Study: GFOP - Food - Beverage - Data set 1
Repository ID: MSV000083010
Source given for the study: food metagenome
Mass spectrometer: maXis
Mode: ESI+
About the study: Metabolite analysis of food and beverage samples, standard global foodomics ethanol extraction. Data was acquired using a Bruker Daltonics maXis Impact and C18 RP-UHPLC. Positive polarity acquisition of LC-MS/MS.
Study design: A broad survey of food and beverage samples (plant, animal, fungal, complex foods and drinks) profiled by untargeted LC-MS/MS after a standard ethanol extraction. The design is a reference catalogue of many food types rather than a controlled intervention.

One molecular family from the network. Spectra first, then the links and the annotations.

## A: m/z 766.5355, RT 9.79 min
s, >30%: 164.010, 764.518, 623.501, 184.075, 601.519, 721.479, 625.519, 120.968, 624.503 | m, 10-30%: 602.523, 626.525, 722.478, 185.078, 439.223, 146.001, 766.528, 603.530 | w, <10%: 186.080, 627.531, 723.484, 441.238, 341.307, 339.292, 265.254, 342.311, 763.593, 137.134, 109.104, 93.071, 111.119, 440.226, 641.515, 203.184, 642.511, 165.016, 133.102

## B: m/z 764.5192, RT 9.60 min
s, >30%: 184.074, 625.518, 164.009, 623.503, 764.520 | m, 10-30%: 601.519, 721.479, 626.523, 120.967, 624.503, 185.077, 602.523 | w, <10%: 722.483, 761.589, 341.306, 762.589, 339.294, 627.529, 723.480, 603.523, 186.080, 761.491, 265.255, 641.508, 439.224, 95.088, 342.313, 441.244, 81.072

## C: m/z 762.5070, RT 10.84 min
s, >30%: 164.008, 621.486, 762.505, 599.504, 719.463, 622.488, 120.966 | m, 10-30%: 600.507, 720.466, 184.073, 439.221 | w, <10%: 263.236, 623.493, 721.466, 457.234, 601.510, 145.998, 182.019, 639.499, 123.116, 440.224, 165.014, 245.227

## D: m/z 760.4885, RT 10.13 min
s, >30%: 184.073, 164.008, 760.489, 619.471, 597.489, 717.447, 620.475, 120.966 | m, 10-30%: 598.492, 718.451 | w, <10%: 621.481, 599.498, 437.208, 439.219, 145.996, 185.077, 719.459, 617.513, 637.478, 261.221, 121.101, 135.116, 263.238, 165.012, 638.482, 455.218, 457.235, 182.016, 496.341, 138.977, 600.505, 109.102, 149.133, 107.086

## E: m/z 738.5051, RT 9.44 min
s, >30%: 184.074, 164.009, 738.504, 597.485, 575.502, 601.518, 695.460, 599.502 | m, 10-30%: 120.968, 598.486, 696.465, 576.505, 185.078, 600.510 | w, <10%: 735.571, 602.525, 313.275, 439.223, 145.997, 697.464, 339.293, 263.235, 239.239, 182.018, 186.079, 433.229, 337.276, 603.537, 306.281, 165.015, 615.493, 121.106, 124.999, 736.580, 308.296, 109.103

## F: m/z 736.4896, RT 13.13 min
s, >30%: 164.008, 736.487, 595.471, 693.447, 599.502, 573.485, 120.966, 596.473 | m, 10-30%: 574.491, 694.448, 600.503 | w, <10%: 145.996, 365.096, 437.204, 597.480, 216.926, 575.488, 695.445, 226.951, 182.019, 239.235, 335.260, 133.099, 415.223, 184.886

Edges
C - F: 26.017 (+C2H2)
C - D: 2.018 (+H2)
B - D: 4.031 (+H4)
B - E: 26.014 (+C2H2)
A - B: 2.016 (+H2)

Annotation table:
F: Ion C39H72NNaO8P+, likely [M+Na]+ of C39H72NO8P; structure open. Likely class: Glycerophospholipids.
C: Ion formula C41H74NNaO8P+; adduct and structure open. Likely class: Glycerophospholipids.
D: Ion formula C41H72NNaO8P+; adduct and structure open. Likely class: Glycerophospholipids.
B: Ion formula C41H76NNaO8P+; adduct and structure open. Likely class: Glycerophospholipids.
E: Ion formula C39H74NNaO8P+; adduct and structure open. Likely class: Glycerophospholipids.
A: Ion formula C41H78NNaO8P+; adduct and structure open. Likely class: Glycerophospholipids. Another ion of the same compound would help confirm this.
